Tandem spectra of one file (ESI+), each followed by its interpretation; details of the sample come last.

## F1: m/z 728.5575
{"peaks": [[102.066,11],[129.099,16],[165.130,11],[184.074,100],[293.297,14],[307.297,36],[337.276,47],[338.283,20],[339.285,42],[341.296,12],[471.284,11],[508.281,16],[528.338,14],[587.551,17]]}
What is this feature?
Tentative composition C41H79NO7P+. Likely class: Glycerophospholipids. Estimated probability 0.57. Elutes at 7.1 min.
Annotated peaks: m/z 587.551 C36H76O3P+; m/z 471.284 C25H44O6P+; m/z 184.074 C5H15NO4P+

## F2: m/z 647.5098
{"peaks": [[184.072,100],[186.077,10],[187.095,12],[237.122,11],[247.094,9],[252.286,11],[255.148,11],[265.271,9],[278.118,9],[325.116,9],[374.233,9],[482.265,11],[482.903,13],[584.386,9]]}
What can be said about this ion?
[M+H]+ of SM 30:1;O2, C35H71N2O6P (rule-based lipid annotation). Elutes at 9.1 min.
Annotated peaks: m/z 237.122 C12H17N2O3+; m/z 184.072 C5H15NO4P+

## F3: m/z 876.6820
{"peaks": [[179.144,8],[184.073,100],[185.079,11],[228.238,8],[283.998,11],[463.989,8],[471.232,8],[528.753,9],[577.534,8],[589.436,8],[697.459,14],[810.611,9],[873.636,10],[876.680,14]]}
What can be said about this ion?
Lipid: PC O-44:6 (C52H94NO7P, [M+H]+). Elutes at 9.3 min.
Annotated peaks: m/z 876.680 C52H95NO7P+ (precursor); m/z 810.611 C50H85NO5P+ loss of C2H10O2; m/z 589.436 C36H62O4P+; m/z 184.073 C5H15NO4P+; m/z 179.144 C12H19O+

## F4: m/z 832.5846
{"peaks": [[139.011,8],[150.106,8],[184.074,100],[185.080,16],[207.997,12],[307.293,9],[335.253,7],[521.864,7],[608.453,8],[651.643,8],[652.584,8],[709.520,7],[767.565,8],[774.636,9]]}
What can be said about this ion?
PC 40:7, C48H82NO8P, [M+H]+; phosphatidylcholine by its class-specific fragments. Elutes at 9.4 min.
Annotated peaks: m/z 651.643 C46H83O+; m/z 184.074 C5H15NO4P+

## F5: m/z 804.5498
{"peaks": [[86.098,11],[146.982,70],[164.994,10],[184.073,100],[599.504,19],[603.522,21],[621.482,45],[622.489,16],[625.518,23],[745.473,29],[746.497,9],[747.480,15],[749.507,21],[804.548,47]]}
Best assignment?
Ion formula C44H80NNaO8P+; adduct and structure open. Likely class: Glycerophospholipids. Estimated probability 0.98. Elutes at 9.6 min.
Annotated peaks: m/z 804.548 C44H80NNaO8P+ (precursor); m/z 747.480 C40H71NNaO8P+•; m/z 745.473 C41H71NaO8P+ loss of C3H9N; m/z 146.982 C2H5NaO4P+

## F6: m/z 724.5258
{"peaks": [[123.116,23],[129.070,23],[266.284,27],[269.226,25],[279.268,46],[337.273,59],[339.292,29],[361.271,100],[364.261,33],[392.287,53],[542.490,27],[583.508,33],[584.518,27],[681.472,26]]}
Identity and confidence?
Ion formula C41H75NO7P+; adduct and structure open. Likely class: Glycerophospholipids. Estimated probability 0.98. Elutes at 10.0 min.
Annotated peaks: m/z 681.472 C38H68NO7P+•; m/z 584.518 C35H71NO3P+; m/z 583.508 C39H67O3+; m/z 364.261 C18H39NO4P+; m/z 361.271 C23H37O3+; m/z 339.292 C24H37N+•; m/z 337.273 C21H37O3+; m/z 279.268 C19H35O+; m/z 269.226 C20H29+; m/z 266.284 C18H36N+; m/z 129.070 C10H9+; m/z 123.116 C9H15+

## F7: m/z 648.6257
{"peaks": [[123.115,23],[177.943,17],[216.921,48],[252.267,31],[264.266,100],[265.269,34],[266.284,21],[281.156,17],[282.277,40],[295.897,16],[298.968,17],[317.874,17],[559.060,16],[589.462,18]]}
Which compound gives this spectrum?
ceramide; Cer 18:1;O2/24:1; C42H81NO3; [M+H]+. Elutes at 11.6 min.
Annotated peaks: m/z 282.277 C18H36NO+; m/z 266.284 C18H36N+; m/z 252.267 C17H34N+

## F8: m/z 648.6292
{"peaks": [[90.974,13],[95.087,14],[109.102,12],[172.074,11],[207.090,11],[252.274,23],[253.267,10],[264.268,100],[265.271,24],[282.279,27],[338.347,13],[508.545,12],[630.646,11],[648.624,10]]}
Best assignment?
Fragments are those of a ceramide. Mass fits Cer 18:1;O2/24:1, C42H81NO3, as [M+H]+. Double-bond positions are not determined. Elutes at 11.7 min.
Annotated peaks: m/z 648.624 C42H82NO3+ (precursor); m/z 508.545 C34H70NO+; m/z 282.279 C18H36NO+; m/z 264.268 C18H34N+; m/z 109.102 C8H13+; m/z 95.087 C7H11+

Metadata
Source: Homo sapiens
Mass spectrometer: maXis
Material: sputum
Method: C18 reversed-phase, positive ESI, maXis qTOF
Title: Cross Sectional CF Sputum Samples
Keywords: cystic fibrosis, sputum
